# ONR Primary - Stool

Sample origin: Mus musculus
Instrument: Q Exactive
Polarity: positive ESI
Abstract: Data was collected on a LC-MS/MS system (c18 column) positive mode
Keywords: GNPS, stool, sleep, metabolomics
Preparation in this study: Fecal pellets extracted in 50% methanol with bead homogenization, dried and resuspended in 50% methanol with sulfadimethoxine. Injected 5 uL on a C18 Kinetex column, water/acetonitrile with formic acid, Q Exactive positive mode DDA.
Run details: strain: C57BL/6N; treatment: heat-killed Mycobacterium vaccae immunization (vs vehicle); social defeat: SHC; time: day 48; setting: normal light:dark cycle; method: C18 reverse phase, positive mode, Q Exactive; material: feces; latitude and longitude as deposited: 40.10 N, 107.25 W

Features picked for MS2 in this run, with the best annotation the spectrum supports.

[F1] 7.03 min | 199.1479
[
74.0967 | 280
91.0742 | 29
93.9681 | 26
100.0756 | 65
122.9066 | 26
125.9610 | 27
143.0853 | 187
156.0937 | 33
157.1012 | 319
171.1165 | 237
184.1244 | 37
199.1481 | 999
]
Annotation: Assigned ions: 171.1165 C13H15+, 157.1012 C12H13+. Composition C15H19+; not identified further.

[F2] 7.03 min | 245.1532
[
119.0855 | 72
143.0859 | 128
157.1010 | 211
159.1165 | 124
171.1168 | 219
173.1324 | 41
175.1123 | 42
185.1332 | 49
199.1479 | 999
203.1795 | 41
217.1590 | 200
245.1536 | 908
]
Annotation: Fragments: 199.1479 C15H19+, 171.1168 C13H15+, 157.1010 C12H13+. Composition C16H21O2+; not identified further.

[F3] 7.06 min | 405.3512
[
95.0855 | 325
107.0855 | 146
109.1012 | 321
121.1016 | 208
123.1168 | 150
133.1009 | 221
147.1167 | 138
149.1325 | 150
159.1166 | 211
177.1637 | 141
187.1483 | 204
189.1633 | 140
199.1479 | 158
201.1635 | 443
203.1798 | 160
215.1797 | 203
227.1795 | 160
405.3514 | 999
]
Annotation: Fragments: 201.1635 C15H21+, 109.1012 C8H13+, 95.0855 C7H11+. Composition C30H45+; not identified further.

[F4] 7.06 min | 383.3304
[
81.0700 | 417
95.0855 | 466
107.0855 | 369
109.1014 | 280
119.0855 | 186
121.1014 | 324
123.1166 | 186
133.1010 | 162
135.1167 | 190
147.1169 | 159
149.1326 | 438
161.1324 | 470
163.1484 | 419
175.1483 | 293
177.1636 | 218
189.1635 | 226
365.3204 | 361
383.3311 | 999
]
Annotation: Composition C27H43O+; not identified further. Likely class: Steroids and steroid derivatives.

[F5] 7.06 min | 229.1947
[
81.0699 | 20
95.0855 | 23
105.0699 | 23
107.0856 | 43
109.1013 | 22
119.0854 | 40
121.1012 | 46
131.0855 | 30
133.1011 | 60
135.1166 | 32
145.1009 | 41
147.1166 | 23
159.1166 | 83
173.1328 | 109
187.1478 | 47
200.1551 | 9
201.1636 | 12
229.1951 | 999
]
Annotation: Fragments: 173.1328 C13H17+, 159.1166 C12H15+, 133.1011 C10H13+. Composition C17H25+; not identified further.

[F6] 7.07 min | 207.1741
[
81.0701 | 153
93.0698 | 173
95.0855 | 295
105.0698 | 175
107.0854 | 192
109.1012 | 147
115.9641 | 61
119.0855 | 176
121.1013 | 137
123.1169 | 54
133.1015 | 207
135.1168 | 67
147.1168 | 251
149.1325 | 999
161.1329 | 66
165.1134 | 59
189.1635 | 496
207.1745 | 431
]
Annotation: Fragments: 189.1635 C14H21+, 149.1325 C11H17+, 147.1168 C11H15+, 95.0855 C7H11+. Composition C14H23O+; not identified further.
Candidates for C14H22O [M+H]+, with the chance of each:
alpha-Irone, CC(=O)C=CC1C(C)=CCC(C)C1(C)C 0.10
something else 0.90

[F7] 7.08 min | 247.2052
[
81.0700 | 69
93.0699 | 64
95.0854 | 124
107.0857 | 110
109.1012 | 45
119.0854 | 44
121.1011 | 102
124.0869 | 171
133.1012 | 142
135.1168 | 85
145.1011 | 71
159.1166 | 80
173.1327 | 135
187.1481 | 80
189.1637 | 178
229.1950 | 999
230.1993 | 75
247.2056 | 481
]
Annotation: Main product ions: 229.1950 C17H25+, 189.1637 C14H21+, 133.1012 C10H13+. Composition C17H27O+; not identified further.
Candidates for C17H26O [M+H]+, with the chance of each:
CC(=O)CC1(C)C2CC3(CC=C2C)C(C)CCC13 0.13
CCC=CCC=CCC=CCC=CCCC(C)=O (in silico) 0.03
something else 0.84

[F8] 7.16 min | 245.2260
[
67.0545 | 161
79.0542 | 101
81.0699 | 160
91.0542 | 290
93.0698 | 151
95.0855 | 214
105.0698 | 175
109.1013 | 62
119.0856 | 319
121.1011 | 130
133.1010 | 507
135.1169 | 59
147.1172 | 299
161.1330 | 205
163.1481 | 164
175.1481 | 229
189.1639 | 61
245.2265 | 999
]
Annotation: Peaks explained: 133.1010 C10H13+, 119.0856 C9H11+. Composition C18H29+; not identified further.

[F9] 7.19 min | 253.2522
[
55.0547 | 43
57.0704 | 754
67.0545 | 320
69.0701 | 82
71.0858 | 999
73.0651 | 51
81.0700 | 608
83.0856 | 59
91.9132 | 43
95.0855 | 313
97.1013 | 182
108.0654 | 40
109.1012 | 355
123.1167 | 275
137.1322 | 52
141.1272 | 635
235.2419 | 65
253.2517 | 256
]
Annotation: Main product ions: 141.1272 C9H17O+, 71.0858 C5H11+, 57.0704 C4H9+. Composition C17H33O+; not identified further. Likely class: Fatty Acyls.

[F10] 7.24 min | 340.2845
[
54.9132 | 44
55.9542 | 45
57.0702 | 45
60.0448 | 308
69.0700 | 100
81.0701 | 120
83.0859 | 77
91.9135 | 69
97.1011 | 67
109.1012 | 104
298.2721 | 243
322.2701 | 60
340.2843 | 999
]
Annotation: Composition C20H38NO3+; not identified further.

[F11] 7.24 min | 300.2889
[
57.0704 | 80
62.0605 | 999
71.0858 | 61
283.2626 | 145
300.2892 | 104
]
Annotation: Fragments: 283.2626 C18H35O2+, 71.0858 C5H11+, 62.0605 C2H8NO+, 57.0704 C4H9+. [M+H]+ of Palmitoylethanolamide (C18H37NO2); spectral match. CCCCCCCCCCCCCCCC(=O)NCCO Shorthand NAE 16:0. The spectrum does not place double bonds or branches. (Carboximidic acids and derivatives)

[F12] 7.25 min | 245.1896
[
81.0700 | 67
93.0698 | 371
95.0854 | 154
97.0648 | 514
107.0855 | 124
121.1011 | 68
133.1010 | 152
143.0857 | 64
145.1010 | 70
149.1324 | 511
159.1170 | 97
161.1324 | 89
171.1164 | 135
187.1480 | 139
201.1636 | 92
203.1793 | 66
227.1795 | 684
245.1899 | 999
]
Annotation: Fragments: 227.1795 C17H23+, 97.0648 C6H9O+. Composition C17H25O+; not identified further.
